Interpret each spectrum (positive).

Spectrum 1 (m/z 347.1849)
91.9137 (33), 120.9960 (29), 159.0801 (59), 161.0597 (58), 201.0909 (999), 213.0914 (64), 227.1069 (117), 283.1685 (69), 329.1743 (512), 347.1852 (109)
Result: The ion is C20H27O5+. tR 4.0 min.
Fragment ions: m/z 347.1852 C20H27O5+ precursor | m/z 329.1743 C20H25O4+ | m/z 283.1685 C19H23O2+ | m/z 227.1069 C15H15O2+ | m/z 213.0914 C14H13O2+ | m/z 201.0909 C13H13O2+ | m/z 161.0597 C10H9O2+ | m/z 159.0801 C11H11O+

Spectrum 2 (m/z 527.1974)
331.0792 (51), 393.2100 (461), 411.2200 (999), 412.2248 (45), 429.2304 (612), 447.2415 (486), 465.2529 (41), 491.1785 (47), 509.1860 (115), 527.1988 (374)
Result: Unassigned. tR 4.3 min.

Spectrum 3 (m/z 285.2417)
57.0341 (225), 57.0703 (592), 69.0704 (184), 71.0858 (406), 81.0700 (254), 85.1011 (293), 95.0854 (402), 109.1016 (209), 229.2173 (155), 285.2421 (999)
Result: [M+H-H2O]+ of MG 14:0, C17H34O4; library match, given at the level the spectrum supports. The spectrum gives chain length, not branching or attachment site. tR 5.5 min.
Fragment ions: m/z 285.2421 C17H33O3+ precursor | m/z 109.1016 C8H13+ | m/z 95.0854 C7H11+ | m/z 85.1011 C6H13+ | m/z 81.0700 C6H9+ | m/z 71.0858 C5H11+ | m/z 69.0704 C5H9+ | m/z 57.0703 C4H9+ | m/z 57.0341 C3H5O+

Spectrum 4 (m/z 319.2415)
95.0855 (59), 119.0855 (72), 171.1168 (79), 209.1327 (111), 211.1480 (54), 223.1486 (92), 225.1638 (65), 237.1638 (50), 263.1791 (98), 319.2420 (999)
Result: The ion is C24H31+. tR 5.4 min.
Fragment ions: m/z 319.2420 C24H31+ precursor | m/z 263.1791 C20H23+ | m/z 237.1638 C18H21+ | m/z 225.1638 C17H21+ | m/z 223.1486 C17H19+ | m/z 211.1480 C16H19+ | m/z 209.1327 C16H17+ | m/z 171.1168 C13H15+ | m/z 119.0855 C9H11+ | m/z 95.0855 C7H11+

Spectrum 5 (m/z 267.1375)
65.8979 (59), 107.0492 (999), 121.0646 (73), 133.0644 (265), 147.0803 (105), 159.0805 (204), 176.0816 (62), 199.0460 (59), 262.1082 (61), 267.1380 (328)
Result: The ion is C18H19O2+. tR 3.7 min.
Fragment ions: m/z 267.1380 C18H19O2+ precursor | m/z 159.0805 C11H11O+ | m/z 147.0803 C10H11O+ | m/z 133.0644 C9H9O+ | m/z 121.0646 C8H9O+ | m/z 107.0492 C7H7O+

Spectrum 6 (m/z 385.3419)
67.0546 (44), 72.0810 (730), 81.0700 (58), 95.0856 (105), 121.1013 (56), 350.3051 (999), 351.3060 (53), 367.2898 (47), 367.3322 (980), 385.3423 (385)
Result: C22H45N2O3+; most likely C22H44N2O3 as [M+H]+. No structure assigned. tR 4.9 min.
Fragment ions: m/z 385.3423 C22H45N2O3+ precursor | m/z 367.3322 C22H43N2O2+ | m/z 350.3051 C22H40NO2+ | m/z 121.1013 C9H13+ | m/z 95.0856 C7H11+ | m/z 81.0700 C6H9+ | m/z 72.0810 C4H10N+ | m/z 67.0546 C5H7+

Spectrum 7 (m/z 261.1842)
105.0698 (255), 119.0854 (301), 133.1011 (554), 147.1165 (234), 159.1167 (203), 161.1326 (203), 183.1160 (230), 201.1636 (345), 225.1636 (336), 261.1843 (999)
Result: The ion is C17H25O2+. tR 4.4 min.
Fragment ions: m/z 261.1843 C17H25O2+ precursor | m/z 225.1636 C17H21+ | m/z 201.1636 C15H21+ | m/z 183.1160 C14H15+ | m/z 161.1326 C12H17+ | m/z 159.1167 C12H15+ | m/z 147.1165 C11H15+ | m/z 133.1011 C10H13+ | m/z 119.0854 C9H11+ | m/z 105.0698 C8H9+

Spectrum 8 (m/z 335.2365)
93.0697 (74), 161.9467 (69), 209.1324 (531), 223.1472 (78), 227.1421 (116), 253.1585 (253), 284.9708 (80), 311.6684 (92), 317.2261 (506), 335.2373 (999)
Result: Ion formula probably C24H31O+. tR 4.6 min.
Fragment ions: m/z 335.2373 C24H31O+ precursor | m/z 317.2261 C24H29+ | m/z 253.1585 C18H21O+ | m/z 227.1421 C16H19O+ | m/z 223.1472 C17H19+ | m/z 209.1324 C16H17+ | m/z 93.0697 C7H9+

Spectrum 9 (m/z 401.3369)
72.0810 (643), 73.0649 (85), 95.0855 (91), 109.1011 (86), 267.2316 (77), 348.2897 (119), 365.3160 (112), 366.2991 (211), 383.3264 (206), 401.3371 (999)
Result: C22H45N2O4+; most likely C22H44N2O4 as [M+H]+. No structure assigned. tR 4.2 min.
Fragment ions: m/z 401.3371 C22H45N2O4+ precursor | m/z 383.3264 C22H43N2O3+ | m/z 366.2991 C22H40NO3+ | m/z 365.3160 C22H41N2O2+ | m/z 348.2897 C22H38NO2+ | m/z 267.2316 C17H31O2+ | m/z 109.1011 C8H13+ | m/z 95.0855 C7H11+ | m/z 73.0649 C4H9O+ | m/z 72.0810 C4H10N+

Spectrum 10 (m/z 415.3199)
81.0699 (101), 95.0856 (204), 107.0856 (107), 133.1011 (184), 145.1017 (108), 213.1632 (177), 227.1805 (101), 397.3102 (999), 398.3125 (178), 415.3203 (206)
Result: The ion is C27H43O3+. tR 5.0 min.
Fragment ions: m/z 415.3203 C27H43O3+ precursor | m/z 397.3102 C27H41O2+ | m/z 213.1632 C16H21+ | m/z 145.1017 C11H13+ | m/z 133.1011 C10H13+ | m/z 107.0856 C8H11+ | m/z 95.0856 C7H11+ | m/z 81.0699 C6H9+

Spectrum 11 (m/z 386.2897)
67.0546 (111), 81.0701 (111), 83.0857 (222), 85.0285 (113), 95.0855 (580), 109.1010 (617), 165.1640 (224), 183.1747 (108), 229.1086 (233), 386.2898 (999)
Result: The ion is C21H40NO5+. tR 5.1 min.
Fragment ions: m/z 386.2898 C21H40NO5+ precursor | m/z 183.1747 C12H23O+ | m/z 165.1640 C12H21+ | m/z 109.1010 C8H13+ | m/z 95.0855 C7H11+ | m/z 85.0285 C4H5O2+ | m/z 83.0857 C6H11+ | m/z 81.0701 C6H9+ | m/z 67.0546 C5H7+

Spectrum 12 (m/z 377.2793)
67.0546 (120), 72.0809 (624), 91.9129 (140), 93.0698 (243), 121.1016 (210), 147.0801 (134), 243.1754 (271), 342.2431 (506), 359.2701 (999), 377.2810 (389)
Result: C22H37N2O3+; most likely C22H36N2O3 as [M+H]+. No structure assigned. tR 4.3 min.
Fragment ions: m/z 377.2810 C22H37N2O3+ precursor | m/z 359.2701 C22H35N2O2+ | m/z 342.2431 C22H32NO2+ | m/z 147.0801 C10H11O+ | m/z 121.1016 C9H13+ | m/z 93.0698 C7H9+ | m/z 72.0809 C4H10N+ | m/z 67.0546 C5H7+

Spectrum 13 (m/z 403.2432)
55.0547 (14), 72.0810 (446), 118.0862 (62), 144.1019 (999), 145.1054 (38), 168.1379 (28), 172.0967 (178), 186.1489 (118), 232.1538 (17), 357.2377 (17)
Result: Ion formula probably C19H35N2O7+. tR 4.5 min.
Fragment ions: m/z 186.1489 C10H20NO2+ | m/z 172.0967 C8H14NO3+ | m/z 144.1019 C7H14NO2+ | m/z 118.0862 C5H12NO2+ | m/z 72.0810 C4H10N+

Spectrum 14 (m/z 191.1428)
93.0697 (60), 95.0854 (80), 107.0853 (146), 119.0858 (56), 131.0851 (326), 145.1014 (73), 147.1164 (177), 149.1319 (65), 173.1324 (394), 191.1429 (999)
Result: The ion is C13H19O+. tR 4.6 min.
Fragment ions: m/z 191.1429 C13H19O+ precursor | m/z 173.1324 C13H17+ | m/z 149.1319 C11H17+ | m/z 147.1164 C11H15+ | m/z 145.1014 C11H13+ | m/z 131.0851 C10H11+ | m/z 119.0858 C9H11+ | m/z 107.0853 C8H11+ | m/z 95.0854 C7H11+ | m/z 93.0697 C7H9+

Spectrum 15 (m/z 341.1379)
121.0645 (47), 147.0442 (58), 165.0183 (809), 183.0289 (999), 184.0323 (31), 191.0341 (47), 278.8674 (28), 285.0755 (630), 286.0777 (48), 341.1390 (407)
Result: Formula C20H20O5, ion [M+H]+. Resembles 8-Prenylnaringenin (CC(C)=CCc1c(O)cc(O)c2c1OC(c1ccc(O)cc1)CC2=O) but not peak for peak; possibly an isomer. The spectrum does not separate it from 6-Prenylnaringenin (CC(C)=CCc1c(O)cc2c(c1O)C(=O)CC(c1ccc(O)cc1)O2). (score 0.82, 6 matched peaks). tR 5.3 min.
Fragment ions: m/z 341.1390 C20H21O5+ precursor | m/z 285.0755 C16H13O5+ | m/z 191.0341 C10H7O4+ | m/z 183.0289 C8H7O5+ | m/z 165.0183 C8H5O4+ | m/z 147.0442 C9H7O2+ | m/z 121.0645 C8H9O+

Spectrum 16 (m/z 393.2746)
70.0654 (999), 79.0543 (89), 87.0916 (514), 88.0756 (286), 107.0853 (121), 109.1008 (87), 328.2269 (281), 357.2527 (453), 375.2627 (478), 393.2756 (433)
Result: C22H37N2O4+; most likely C22H36N2O4 as [M+H]+. No structure assigned. tR 4.2 min.
Fragment ions: m/z 393.2756 C22H37N2O4+ precursor | m/z 375.2627 C22H35N2O3+ | m/z 357.2527 C22H33N2O2+ | m/z 328.2269 C21H30NO2+ | m/z 109.1008 C8H13+ | m/z 107.0853 C8H11+ | m/z 88.0756 C4H10NO+ | m/z 87.0916 C4H11N2+ | m/z 79.0543 C6H7+ | m/z 70.0654 C4H8N+

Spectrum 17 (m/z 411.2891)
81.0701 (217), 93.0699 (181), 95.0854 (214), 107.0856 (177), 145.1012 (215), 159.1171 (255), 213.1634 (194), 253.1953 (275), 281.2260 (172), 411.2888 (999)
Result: The ion is C27H39O3+. tR 4.6 min.
Fragment ions: m/z 411.2888 C27H39O3+ precursor | m/z 281.2260 C21H29+ | m/z 253.1953 C19H25+ | m/z 213.1634 C16H21+ | m/z 159.1171 C12H15+ | m/z 145.1012 C11H13+ | m/z 107.0856 C8H11+ | m/z 95.0854 C7H11+ | m/z 93.0699 C7H9+ | m/z 81.0701 C6H9+

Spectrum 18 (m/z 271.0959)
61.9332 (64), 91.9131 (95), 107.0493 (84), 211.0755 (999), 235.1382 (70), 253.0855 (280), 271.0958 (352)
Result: The ion is C16H15O4+. tR 3.9 min.
Fragment ions: m/z 271.0958 C16H15O4+ precursor | m/z 253.0855 C16H13O3+ | m/z 211.0755 C14H11O2+ | m/z 107.0493 C7H7O+

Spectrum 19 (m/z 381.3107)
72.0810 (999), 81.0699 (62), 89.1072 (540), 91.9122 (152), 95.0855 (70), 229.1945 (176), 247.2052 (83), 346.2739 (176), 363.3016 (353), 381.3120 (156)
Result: C22H41N2O3+; most likely C22H40N2O3 as [M+H]+. No structure assigned. tR 4.1 min.
Fragment ions: m/z 381.3120 C22H41N2O3+ precursor | m/z 363.3016 C22H39N2O2+ | m/z 346.2739 C22H36NO2+ | m/z 247.2052 C17H27O+ | m/z 95.0855 C7H11+ | m/z 89.1072 C4H13N2+ | m/z 81.0699 C6H9+ | m/z 72.0810 C4H10N+
Structure candidates for C22H40N2O3 [M+H]+, most likely first: CCCCCC(O)C=CC1CCC(=O)C1CCCCC(=O)NCCCCN (in silico), p=0.11 | something else, p=0.89

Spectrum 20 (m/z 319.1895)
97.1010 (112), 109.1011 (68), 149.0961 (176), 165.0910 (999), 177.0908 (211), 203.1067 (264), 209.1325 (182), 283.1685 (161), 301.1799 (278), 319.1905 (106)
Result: The ion is C19H27O4+. tR 5.0 min.
Fragment ions: m/z 319.1905 C19H27O4+ precursor | m/z 301.1799 C19H25O3+ | m/z 283.1685 C19H23O2+ | m/z 209.1325 C16H17+ | m/z 203.1067 C13H15O2+ | m/z 177.0908 C11H13O2+ | m/z 165.0910 C10H13O2+ | m/z 149.0961 C10H13O+ | m/z 109.1011 C8H13+ | m/z 97.1010 C7H13+

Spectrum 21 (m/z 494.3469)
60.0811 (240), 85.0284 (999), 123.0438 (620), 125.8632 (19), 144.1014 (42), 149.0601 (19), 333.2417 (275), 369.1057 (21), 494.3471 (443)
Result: Level 3: CAR 21:4;O2 | C28H47NO6 | [M+H]+. tR 5.3 min.
Fragment ions: m/z 494.3471 C28H48NO6+ precursor | m/z 333.2417 C21H33O3+ | m/z 144.1014 C7H14NO2+ | m/z 123.0438 C7H7O2+ | m/z 85.0284 C4H5O2+ | m/z 60.0811 C3H10N+

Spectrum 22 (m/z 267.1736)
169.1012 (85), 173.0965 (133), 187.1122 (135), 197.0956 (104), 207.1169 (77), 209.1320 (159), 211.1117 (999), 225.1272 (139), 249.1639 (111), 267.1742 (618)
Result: The ion is C19H23O+. tR 3.8 min.
Fragment ions: m/z 267.1742 C19H23O+ precursor | m/z 249.1639 C19H21+ | m/z 225.1272 C16H17O+ | m/z 211.1117 C15H15O+ | m/z 209.1320 C16H17+ | m/z 207.1169 C16H15+ | m/z 197.0956 C14H13O+ | m/z 187.1122 C13H15O+ | m/z 173.0965 C12H13O+ | m/z 169.1012 C13H13+

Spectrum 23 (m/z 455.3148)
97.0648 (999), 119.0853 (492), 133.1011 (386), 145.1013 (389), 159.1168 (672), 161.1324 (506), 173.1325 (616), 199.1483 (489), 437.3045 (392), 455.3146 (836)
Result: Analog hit: enoxolone | CC1(C(=O)O)CCC2(C)CCC3(C)C(=CC(=O)C4C5(C)CCC(O)C(C)(C)C5CCC43C)C2C1 | [M+H-H2O]+ | delta +1.9793 | +O -CH2. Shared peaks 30, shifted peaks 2. Ion formula C29H43O4+. The scaffold is a hypothesis. tR 4.8 min.
Fragment ions: m/z 455.3146 C29H43O4+ precursor | m/z 437.3045 C29H41O3+ | m/z 199.1483 C15H19+ | m/z 173.1325 C13H17+ | m/z 161.1324 C12H17+ | m/z 159.1168 C12H15+ | m/z 145.1013 C11H13+ | m/z 133.1011 C10H13+ | m/z 119.0853 C9H11+ | m/z 97.0648 C6H9O+

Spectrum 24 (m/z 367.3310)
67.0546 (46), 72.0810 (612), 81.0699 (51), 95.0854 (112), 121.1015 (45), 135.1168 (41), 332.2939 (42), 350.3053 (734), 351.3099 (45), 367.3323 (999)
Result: The ion is C22H43N2O2+. tR 4.9 min.
Fragment ions: m/z 367.3323 C22H43N2O2+ precursor | m/z 350.3053 C22H40NO2+ | m/z 332.2939 C22H38NO+ | m/z 135.1168 C10H15+ | m/z 121.1015 C9H13+ | m/z 95.0854 C7H11+ | m/z 81.0699 C6H9+ | m/z 72.0810 C4H10N+ | m/z 67.0546 C5H7+

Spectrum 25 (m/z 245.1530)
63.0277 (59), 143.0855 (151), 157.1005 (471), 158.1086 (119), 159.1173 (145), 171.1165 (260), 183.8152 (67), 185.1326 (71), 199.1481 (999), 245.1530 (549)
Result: The ion is C16H21O2+. tR 4.7 min.
Fragment ions: m/z 245.1530 C16H21O2+ precursor | m/z 199.1481 C15H19+ | m/z 185.1326 C14H17+ | m/z 171.1165 C13H15+ | m/z 159.1173 C12H15+ | m/z 158.1086 C12H14+• | m/z 157.1005 C12H13+ | m/z 143.0855 C11H11+

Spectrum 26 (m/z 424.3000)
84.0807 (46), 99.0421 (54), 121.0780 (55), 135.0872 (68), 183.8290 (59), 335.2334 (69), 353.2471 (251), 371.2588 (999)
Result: Unassigned. tR 4.2 min.

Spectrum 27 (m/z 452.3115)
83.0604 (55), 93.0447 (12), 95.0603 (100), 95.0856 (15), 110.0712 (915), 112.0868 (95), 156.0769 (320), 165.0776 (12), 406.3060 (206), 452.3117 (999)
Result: C24H42N3O5+; most likely C24H41N3O5 as [M+H]+. No structure assigned. Likely class: Carboxylic acids and derivatives. tR 4.0 min.
Fragment ions: m/z 452.3117 C24H42N3O5+ precursor | m/z 406.3060 C23H40N3O3+ | m/z 156.0769 C6H10N3O2+ | m/z 112.0868 C5H10N3+ | m/z 110.0712 C5H8N3+ | m/z 95.0603 C5H7N2+ | m/z 83.0604 C4H7N2+
Structure candidates for C24H41N3O5 [M+H]+, most likely first: O=C(O)CCCCCCCCCCCCCCCCC(=O)NC(Cc1cnc[nH]1)C(=O)O (in silico), p=0.09 | O=C(CCCCCCCC1OC1CCCCCCCCO)NC(Cc1cnc[nH]1)C(=O)O (in silico), p=0.05 | something else, p=0.86

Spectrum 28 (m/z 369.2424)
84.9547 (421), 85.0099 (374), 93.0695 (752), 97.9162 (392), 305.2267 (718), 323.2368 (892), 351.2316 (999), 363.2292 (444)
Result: The ion is C24H33O3+. tR 3.8 min.
Fragment ions: m/z 351.2316 C24H31O2+ | m/z 323.2368 C23H31O+ | m/z 305.2267 C23H29+ | m/z 93.0695 C7H9+

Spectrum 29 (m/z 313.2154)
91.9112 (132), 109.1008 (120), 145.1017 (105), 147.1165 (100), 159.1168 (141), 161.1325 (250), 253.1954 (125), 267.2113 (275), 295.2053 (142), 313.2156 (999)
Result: The ion is C21H29O2+. tR 4.1 min.
Fragment ions: m/z 313.2156 C21H29O2+ precursor | m/z 295.2053 C21H27O+ | m/z 267.2113 C20H27+ | m/z 253.1954 C19H25+ | m/z 161.1325 C12H17+ | m/z 159.1168 C12H15+ | m/z 147.1165 C11H15+ | m/z 145.1017 C11H13+ | m/z 109.1008 C8H13+

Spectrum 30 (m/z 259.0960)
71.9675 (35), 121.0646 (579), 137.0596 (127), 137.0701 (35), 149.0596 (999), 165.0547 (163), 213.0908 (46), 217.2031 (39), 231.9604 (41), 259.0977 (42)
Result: The ion is C15H15O4+. Likely class: Stilbenes. tR 4.5 min.
Fragment ions: m/z 259.0977 C15H15O4+ precursor | m/z 213.0908 C14H13O2+ | m/z 165.0547 C9H9O3+ | m/z 149.0596 C9H9O2+ | m/z 137.0596 C8H9O2+ | m/z 121.0646 C8H9O+

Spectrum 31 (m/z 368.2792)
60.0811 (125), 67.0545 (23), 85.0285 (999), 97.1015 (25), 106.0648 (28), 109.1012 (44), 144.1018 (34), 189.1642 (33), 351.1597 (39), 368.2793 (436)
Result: The ion is C21H38NO4+. Likely class: Fatty Acyls. tR 5.3 min.
Fragment ions: m/z 368.2793 C21H38NO4+ precursor | m/z 109.1012 C8H13+ | m/z 85.0285 C4H5O2+ | m/z 60.0811 C3H10N+

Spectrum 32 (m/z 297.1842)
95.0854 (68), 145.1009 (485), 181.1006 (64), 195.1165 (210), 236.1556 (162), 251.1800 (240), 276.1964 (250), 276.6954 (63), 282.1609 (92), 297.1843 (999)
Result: The ion is C20H25O2+. tR 4.4 min.
Fragment ions: m/z 297.1843 C20H25O2+ precursor | m/z 282.1609 C19H22O2+• | m/z 251.1800 C19H23+ | m/z 236.1556 C18H20+• | m/z 195.1165 C15H15+ | m/z 181.1006 C14H13+ | m/z 145.1009 C11H13+ | m/z 95.0854 C7H11+

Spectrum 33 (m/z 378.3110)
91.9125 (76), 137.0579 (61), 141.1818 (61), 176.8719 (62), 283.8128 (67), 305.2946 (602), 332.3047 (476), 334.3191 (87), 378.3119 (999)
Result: The ion is C22H40N3O2+. tR 5.3 min.
Fragment ions: m/z 378.3119 C22H40N3O2+ precursor | m/z 332.3047 C21H38N3+ | m/z 305.2946 C20H37N2+ | m/z 137.0579 C6H7N3O+•
Structure candidates for C22H39N3O2 [M+H]+, most likely first: CCCCCCC=CCCCCCCCCNC(Cc1cnc[nH]1)C(=O)O (in silico), p=0.11 | something else, p=0.89

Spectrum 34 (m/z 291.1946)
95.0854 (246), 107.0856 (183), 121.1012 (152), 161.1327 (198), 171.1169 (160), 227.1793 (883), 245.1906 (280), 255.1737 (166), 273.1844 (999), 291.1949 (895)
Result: C18H27O3+; most likely C18H26O3 as [M+H]+. No structure assigned. tR 5.0 min.
Fragment ions: m/z 291.1949 C18H27O3+ precursor | m/z 273.1844 C18H25O2+ | m/z 255.1737 C18H23O+ | m/z 245.1906 C17H25O+ | m/z 227.1793 C17H23+ | m/z 171.1169 C13H15+ | m/z 161.1327 C12H17+ | m/z 121.1012 C9H13+ | m/z 107.0856 C8H11+ | m/z 95.0854 C7H11+

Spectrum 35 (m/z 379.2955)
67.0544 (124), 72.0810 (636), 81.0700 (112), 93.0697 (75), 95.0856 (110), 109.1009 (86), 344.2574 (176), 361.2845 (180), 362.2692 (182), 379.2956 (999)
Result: C22H39N2O3+; most likely C22H38N2O3 as [M+H]+. No structure assigned. tR 4.5 min.
Fragment ions: m/z 379.2956 C22H39N2O3+ precursor | m/z 362.2692 C22H36NO3+ | m/z 361.2845 C22H37N2O2+ | m/z 344.2574 C22H34NO2+ | m/z 109.1009 C8H13+ | m/z 95.0856 C7H11+ | m/z 93.0697 C7H9+ | m/z 81.0700 C6H9+ | m/z 72.0810 C4H10N+ | m/z 67.0544 C5H7+

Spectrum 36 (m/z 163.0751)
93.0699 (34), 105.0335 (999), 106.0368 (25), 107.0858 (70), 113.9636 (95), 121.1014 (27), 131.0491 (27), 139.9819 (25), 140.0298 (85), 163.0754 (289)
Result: The ion is C10H11O2+. tR 4.4 min.
Fragment ions: m/z 163.0754 C10H11O2+ precursor | m/z 107.0858 C8H11+ | m/z 105.0335 C7H5O+
Structure candidates, most likely first: 3-hydroxypropyl benzoate, O=C(OCCCO)c1ccccc1 as [M+H-H2O]+, p=0.05 | Benzoylacetone, CC(=O)CC(=O)c1ccccc1 as [M+H]+, p=0.05 | Allyl benzoate, C=CCOC(=O)c1ccccc1 as [M+H]+, p=0.04 | something else, p=0.86

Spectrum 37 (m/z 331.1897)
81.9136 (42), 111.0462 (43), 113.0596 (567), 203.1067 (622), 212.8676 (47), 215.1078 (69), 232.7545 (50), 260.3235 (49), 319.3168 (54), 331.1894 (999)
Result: The ion is C20H27O4+. tR 4.9 min.
Fragment ions: m/z 331.1894 C20H27O4+ precursor | m/z 203.1067 C13H15O2+ | m/z 113.0596 C6H9O2+
Structure candidates for C20H26O4 [M+H]+, most likely first: COC(=O)C=C(C)Cc1c(C)c2c(c3c1OCO3)C(C)(C)CCC2, p=0.15 | C=CCc1cc(O)c(CC=C)c(C=CCCC(CC)C(=O)O)c1O, p=0.04 | CC1=C(CCO)C(=O)C(O)=C2C1=CC(=O)C1C(C)(C)CCCC21C, p=0.03 | something else, p=0.78

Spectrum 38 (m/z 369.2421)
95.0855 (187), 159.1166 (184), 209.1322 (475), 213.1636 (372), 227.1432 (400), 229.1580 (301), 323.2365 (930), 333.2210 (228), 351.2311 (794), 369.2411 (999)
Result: The ion is C24H33O3+. tR 4.4 min.
Fragment ions: m/z 369.2411 C24H33O3+ precursor | m/z 351.2311 C24H31O2+ | m/z 333.2210 C24H29O+ | m/z 323.2365 C23H31O+ | m/z 229.1580 C16H21O+ | m/z 227.1432 C16H19O+ | m/z 213.1636 C16H21+ | m/z 209.1322 C16H17+ | m/z 159.1166 C12H15+ | m/z 95.0855 C7H11+

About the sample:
Organism: Mus musculus
Instrument: Q Exactive
Preparation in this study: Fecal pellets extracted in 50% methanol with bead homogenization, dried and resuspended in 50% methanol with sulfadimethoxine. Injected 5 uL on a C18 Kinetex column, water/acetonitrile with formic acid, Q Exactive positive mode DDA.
Latitude and longitude as deposited: 40.10 N, 107.25 W
Material: feces
Strain: C57BL/6N
Setting: chronic disruption of rhythms
Time: day -1
Method: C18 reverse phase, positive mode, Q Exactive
Social defeat: SHC
Treatment: vehicle (borate-buffered saline)
Title: ONR Primary - Stool
Repository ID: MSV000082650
